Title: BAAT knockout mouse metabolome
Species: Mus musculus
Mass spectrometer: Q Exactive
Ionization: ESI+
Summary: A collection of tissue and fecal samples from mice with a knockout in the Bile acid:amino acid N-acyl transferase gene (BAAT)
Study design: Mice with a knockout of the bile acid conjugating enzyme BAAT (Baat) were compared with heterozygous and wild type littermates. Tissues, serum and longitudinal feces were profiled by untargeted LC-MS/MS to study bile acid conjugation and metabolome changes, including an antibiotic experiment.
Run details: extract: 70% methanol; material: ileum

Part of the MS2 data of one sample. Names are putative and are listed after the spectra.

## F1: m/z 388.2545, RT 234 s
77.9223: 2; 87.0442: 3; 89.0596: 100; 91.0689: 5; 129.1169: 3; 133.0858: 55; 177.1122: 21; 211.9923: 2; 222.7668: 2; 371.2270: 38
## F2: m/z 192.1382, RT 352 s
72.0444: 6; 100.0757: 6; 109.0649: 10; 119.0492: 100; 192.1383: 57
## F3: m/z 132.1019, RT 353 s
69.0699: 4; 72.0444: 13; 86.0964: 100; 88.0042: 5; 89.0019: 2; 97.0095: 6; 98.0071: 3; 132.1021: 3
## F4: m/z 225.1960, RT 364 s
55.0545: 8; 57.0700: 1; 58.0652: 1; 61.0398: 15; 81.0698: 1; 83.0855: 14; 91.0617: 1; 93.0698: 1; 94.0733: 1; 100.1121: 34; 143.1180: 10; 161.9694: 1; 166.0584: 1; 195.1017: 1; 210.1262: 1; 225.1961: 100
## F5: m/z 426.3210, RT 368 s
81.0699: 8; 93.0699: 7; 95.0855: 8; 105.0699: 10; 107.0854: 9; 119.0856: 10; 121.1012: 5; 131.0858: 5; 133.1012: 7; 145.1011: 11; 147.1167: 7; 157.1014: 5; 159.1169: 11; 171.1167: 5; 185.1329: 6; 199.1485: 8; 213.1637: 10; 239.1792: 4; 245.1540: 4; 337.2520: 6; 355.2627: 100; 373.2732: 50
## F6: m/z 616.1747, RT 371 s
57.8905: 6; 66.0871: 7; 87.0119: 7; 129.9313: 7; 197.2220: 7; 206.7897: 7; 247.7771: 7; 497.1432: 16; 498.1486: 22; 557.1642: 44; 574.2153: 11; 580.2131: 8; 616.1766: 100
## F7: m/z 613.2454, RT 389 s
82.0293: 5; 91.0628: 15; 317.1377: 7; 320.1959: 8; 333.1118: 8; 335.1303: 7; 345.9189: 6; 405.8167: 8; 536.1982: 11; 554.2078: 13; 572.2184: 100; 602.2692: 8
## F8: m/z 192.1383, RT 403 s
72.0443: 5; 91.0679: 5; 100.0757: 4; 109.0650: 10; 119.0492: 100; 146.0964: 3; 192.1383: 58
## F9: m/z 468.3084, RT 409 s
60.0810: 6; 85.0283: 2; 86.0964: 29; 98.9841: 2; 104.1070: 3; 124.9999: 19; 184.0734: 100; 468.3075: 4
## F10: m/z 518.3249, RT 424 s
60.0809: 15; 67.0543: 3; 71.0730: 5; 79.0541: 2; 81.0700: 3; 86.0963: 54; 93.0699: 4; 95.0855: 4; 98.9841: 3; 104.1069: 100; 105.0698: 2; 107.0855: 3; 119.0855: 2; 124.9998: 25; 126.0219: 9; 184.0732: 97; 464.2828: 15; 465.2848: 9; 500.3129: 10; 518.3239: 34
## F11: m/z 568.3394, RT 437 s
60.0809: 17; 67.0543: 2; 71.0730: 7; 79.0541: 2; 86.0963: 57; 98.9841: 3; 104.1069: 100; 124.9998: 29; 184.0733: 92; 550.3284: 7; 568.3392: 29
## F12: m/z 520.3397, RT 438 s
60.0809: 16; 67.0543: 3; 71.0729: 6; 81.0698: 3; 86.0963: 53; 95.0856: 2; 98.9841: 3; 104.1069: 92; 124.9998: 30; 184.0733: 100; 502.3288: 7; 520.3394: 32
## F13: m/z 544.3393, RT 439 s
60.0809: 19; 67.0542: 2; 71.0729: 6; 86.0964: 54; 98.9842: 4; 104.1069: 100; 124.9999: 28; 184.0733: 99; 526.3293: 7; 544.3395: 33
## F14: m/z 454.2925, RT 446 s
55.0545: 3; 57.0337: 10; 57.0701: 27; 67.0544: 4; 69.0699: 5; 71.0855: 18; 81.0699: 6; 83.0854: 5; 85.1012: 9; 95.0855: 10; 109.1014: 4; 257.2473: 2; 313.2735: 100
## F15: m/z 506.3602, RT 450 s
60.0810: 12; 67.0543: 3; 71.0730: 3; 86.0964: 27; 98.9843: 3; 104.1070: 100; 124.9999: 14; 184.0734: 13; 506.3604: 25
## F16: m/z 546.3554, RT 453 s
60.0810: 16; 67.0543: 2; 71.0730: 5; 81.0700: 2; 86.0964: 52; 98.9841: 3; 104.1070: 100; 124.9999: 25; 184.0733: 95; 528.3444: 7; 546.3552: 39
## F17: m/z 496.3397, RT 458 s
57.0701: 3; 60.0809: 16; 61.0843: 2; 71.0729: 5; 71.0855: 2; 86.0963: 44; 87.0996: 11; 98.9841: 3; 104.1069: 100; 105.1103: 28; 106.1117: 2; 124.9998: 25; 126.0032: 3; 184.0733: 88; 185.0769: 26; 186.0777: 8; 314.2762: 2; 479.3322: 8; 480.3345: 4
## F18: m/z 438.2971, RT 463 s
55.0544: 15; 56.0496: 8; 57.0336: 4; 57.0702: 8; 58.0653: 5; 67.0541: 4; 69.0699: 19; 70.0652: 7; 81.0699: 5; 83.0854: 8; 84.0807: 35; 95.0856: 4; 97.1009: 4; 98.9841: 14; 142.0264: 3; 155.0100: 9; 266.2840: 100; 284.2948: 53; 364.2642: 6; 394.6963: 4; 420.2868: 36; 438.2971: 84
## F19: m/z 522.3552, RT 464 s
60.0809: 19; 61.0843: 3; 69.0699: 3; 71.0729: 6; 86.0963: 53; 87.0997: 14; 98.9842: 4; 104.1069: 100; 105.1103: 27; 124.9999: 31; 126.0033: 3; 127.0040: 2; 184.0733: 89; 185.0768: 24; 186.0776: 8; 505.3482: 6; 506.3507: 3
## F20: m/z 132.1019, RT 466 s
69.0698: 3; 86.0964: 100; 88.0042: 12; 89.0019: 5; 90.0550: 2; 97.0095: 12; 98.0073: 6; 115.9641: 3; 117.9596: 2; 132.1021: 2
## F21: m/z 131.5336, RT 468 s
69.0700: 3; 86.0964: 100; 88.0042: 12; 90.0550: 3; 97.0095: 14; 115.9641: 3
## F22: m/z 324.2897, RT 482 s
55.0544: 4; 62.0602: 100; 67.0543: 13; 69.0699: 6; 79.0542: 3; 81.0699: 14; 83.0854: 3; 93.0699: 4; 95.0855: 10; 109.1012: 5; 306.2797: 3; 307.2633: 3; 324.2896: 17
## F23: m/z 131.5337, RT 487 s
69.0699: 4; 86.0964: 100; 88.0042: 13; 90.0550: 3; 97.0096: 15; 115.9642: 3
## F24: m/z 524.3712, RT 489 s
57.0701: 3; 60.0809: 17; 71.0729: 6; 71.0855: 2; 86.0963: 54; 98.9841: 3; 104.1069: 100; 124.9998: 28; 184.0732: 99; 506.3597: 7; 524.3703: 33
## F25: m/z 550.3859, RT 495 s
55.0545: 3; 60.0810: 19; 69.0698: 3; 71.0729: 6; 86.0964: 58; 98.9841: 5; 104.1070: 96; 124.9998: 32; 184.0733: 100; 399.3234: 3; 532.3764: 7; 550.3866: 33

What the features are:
F1 (388.2545): Octaethylene glycol, OCCOCCOCCOCCOCCOCCOCCOCCO; C16H34O9, [M+NH4]+. No standard was run. Likely class: Organooxygen compounds. Confidence 0.91.
Possible structures for C16H34O9 [M+NH4]+ (probability): Octaethylene glycol, OCCOCCOCCOCCOCCOCCOCCOCCO, p=0.91; none of these, p=0.09
Peak formulas, by exact mass: 371.2270 C16H35O9+ (loss of NH3); 177.1122 C8H17O4+; 133.0858 C6H13O3+; 89.0596 C4H9O2+
F2 (192.1382): Composition C12H18NO+; not identified further.
Peak formulas, by exact mass: 192.1383 C12H18NO+ (precursor); 119.0492 C8H7O+ (loss of C4H11N); 109.0649 C7H9O+ (loss of C5H9N); 100.0757 C5H10NO+ (loss of C7H8); 72.0444 C3H6NO+ (loss of C9H12)
F3 (132.1019): C6H14NO2+; most likely C6H13NO2 as [M+H]+. No structure assigned. Likely class: Carboxylic acids and derivatives.
Possible structures for C6H13NO2 [M+H]+ (probability): Leucine, CC(C)CC(N)C(=O)O, p=0.13; Isoleucine, CCC(C)C(N)C(=O)O, p=0.06; Norleucine, CCCCC(N)C(=O)O, p=0.04; none of these, p=0.77
Peak formulas, by exact mass: 132.1021 C6H14NO2+ (precursor); 86.0964 C5H12N+ (loss of CH2O2); 72.0444 C3H6NO+ (loss of C3H8O); 69.0699 C5H9+ (loss of CH5NO2)
F4 (225.1960): [M+H]+ of Dicyclohexylurea (C13H24N2O); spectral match. O=C(NC1CCCCC1)NC1CCCCC1.
Peak formulas, by exact mass: 225.1961 C13H25N2O+ (precursor); 143.1180 C7H15N2O+ (loss of C6H10); 100.1121 C6H14N+ (loss of C7H11NO); 83.0855 C6H11+ (loss of C7H14N2O); 55.0545 C4H7+ (loss of C9H18N2O)
F5 (426.3210): cholic acid, C24H40O5, [M+NH4]+, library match (level 2). SMILES CC(CCC(=O)O)C1CCC2C3C(O)CC4CC(O)CCC4(C)C3CC(O)C12C.
Peak formulas, by exact mass: 373.2732 C24H37O3+ (loss of 2 H2O + NH3); 355.2627 C24H35O2+ (loss of H9NO3); 337.2520 C24H33O+ (loss of H11NO4); 213.1637 C16H21+; 199.1485 C15H19+; 185.1329 C14H17+; 171.1167 C13H15+; 159.1169 C12H15+; 157.1014 C12H13+; 147.1167 C11H15+; 145.1011 C11H13+; 133.1012 C10H13+; 131.0858 C10H11+; 121.1012 C9H13+; 119.0856 C9H11+; 107.0854 C8H11+; 105.0699 C8H9+; 95.0855 C7H11+; 93.0699 C7H9+; 81.0699 C6H9+
F6 (616.1747): Not annotated.
F7 (613.2454): Unassigned.
F8 (192.1383): Composition C12H18NO+; not identified further. Confidence 1.00.
Peak formulas, by exact mass: 192.1383 C12H18NO+ (precursor); 119.0492 C8H7O+ (loss of C4H11N); 109.0650 C7H9O+ (loss of C5H9N); 100.0757 C5H10NO+ (loss of C7H8); 72.0443 C3H6NO+ (loss of C9H12)
F9 (468.3084): LPC 14:0, C22H46NO7P, [M+H]+; lysophosphatidylcholine by its class-specific fragments.
Peak formulas, by exact mass: 468.3075 C22H47NO7P+ (precursor); 184.0734 C5H15NO4P+; 124.9999 C2H6O4P+; 86.0964 C5H12N+; 60.0810 C3H10N+
F10 (518.3249): Fragments are those of a lysophosphatidylcholine. Mass fits LPC 18:3, C26H48NO7P, as [M+H]+.
Peak formulas, by exact mass: 518.3239 C26H49NO7P+ (precursor); 500.3129 C26H47NO6P+ (loss of H2O); 184.0732 C5H15NO4P+; 124.9998 C2H6O4P+; 104.1069 C5H14NO+; 86.0963 C5H12N+; 60.0809 C3H10N+
F11 (568.3394): Fragments are those of a lysophosphatidylcholine. Mass fits LPC 22:6, C30H50NO7P, as [M+H]+.
Peak formulas, by exact mass: 568.3392 C30H51NO7P+ (precursor); 550.3284 C30H49NO6P+ (loss of H2O); 184.0733 C5H15NO4P+; 124.9998 C2H6O4P+; 104.1069 C5H14NO+; 86.0963 C5H12N+; 60.0809 C3H10N+
F12 (520.3397): lysophosphatidylcholine; LPC 18:2; C26H50NO7P; [M+H]+.
Peak formulas, by exact mass: 520.3394 C26H51NO7P+ (precursor); 502.3288 C26H49NO6P+ (loss of H2O); 184.0733 C5H15NO4P+; 124.9998 C2H6O4P+; 104.1069 C5H14NO+; 86.0963 C5H12N+; 60.0809 C3H10N+
F13 (544.3393): Fragments are those of a lysophosphatidylcholine. Mass fits LPC 20:4, C28H50NO7P, as [M+H]+.
Peak formulas, by exact mass: 544.3395 C28H51NO7P+ (precursor); 526.3293 C28H49NO6P+ (loss of H2O); 184.0733 C5H15NO4P+; 124.9999 C2H6O4P+; 104.1069 C5H14NO+; 98.9842 H4O4P+; 86.0964 C5H12N+; 60.0809 C3H10N+
F14 (454.2925): [M+H]+ of LPE 16:0, C21H44NO7P (rule-based lipid annotation).
Peak formulas, by exact mass: 313.2735 C19H37O3+ (loss of C2H8NO4P); 95.0855 C7H11+; 85.1012 C6H13+; 83.0854 C6H11+; 81.0699 C6H9+; 71.0855 C5H11+; 69.0699 C5H9+; 57.0701 C4H9+; 57.0337 C3H5O+
F15 (506.3602): C26H53NO6P+; most likely C26H52NO6P as [M+H]+. No structure assigned.
Peak formulas, by exact mass: 506.3604 C26H53NO6P+ (precursor); 184.0734 C5H15NO4P+; 124.9999 C2H6O4P+; 104.1070 C5H14NO+; 86.0964 C5H12N+; 60.0810 C3H10N+
F16 (546.3554): lysophosphatidylcholine; LPC 20:3; C28H52NO7P; [M+H]+.
Peak formulas, by exact mass: 546.3552 C28H53NO7P+ (precursor); 528.3444 C28H51NO6P+ (loss of H2O); 184.0733 C5H15NO4P+; 124.9999 C2H6O4P+; 104.1070 C5H14NO+; 86.0964 C5H12N+; 60.0810 C3H10N+
F17 (496.3397): Level 3: LPC 16:0 | C24H50NO7P | [M+H]+.
Peak formulas, by exact mass: 184.0733 C5H15NO4P+; 124.9998 C2H6O4P+; 104.1069 C5H14NO+; 86.0963 C5H12N+; 60.0809 C3H10N+
F18 (438.2971): Tentative: LPE O-16:1 (C21H44NO6P, [M+H]+).
Peak formulas, by exact mass: 438.2971 C21H45NO6P+ (precursor); 420.2868 C21H43NO5P+ (loss of H2O); 284.2948 C18H38NO+ (loss of C3H7O5P); 266.2840 C18H36N+ (loss of C3H9O6P); 155.0100 C3H8O5P+; 142.0264 C2H9NO4P+; 98.9841 H4O4P+; 97.1009 C7H13+; 95.0856 C7H11+; 84.0807 C5H10N+; 83.0854 C6H11+; 81.0699 C6H9+
F19 (522.3552): lysophosphatidylcholine; LPC 18:1; C26H52NO7P; [M+H]+.
Peak formulas, by exact mass: 184.0733 C5H15NO4P+; 124.9999 C2H6O4P+; 104.1069 C5H14NO+; 98.9842 H4O4P+; 86.0963 C5H12N+; 60.0809 C3H10N+
F20 (132.1019): C6H14NO2+; most likely C6H13NO2 as [M+H]+. No structure assigned.
Possible structures for C6H13NO2 [M+H]+ (probability): Leucine, CC(C)CC(N)C(=O)O, p=0.13; Isoleucine, CCC(C)C(N)C(=O)O, p=0.06; Norleucine, CCCCC(N)C(=O)O, p=0.04; none of these, p=0.77
Peak formulas, by exact mass: 132.1021 C6H14NO2+ (precursor); 86.0964 C5H12N+ (loss of CH2O2)
F21 (131.5336): Unknown.
F22 (324.2897): Lipid NAE 18:2 (C20H37NO2, [M+H]+); chains and positions are not fixed.
Peak formulas, by exact mass: 324.2896 C20H38NO2+ (precursor); 109.1012 C8H13+; 95.0855 C7H11+; 81.0699 C6H9+; 69.0699 C5H9+; 67.0543 C5H7+; 62.0602 C2H8NO+; 55.0544 C4H7+
F23 (131.5337): No annotation.
F24 (524.3712): Lipid: LPC 18:0 (C26H54NO7P, [M+H]+).
Peak formulas, by exact mass: 524.3703 C26H55NO7P+ (precursor); 506.3597 C26H53NO6P+ (loss of H2O); 184.0732 C5H15NO4P+; 124.9998 C2H6O4P+; 104.1069 C5H14NO+; 86.0963 C5H12N+; 60.0809 C3H10N+
F25 (550.3859): Fragments are those of a lysophosphatidylcholine. Mass fits LPC 20:1, C28H56NO7P, as [M+H]+.
Peak formulas, by exact mass: 550.3866 C28H57NO7P+ (precursor); 532.3764 C28H55NO6P+ (loss of H2O); 184.0733 C5H15NO4P+; 124.9998 C2H6O4P+; 104.1070 C5H14NO+; 98.9841 H4O4P+; 86.0964 C5H12N+; 60.0810 C3H10N+
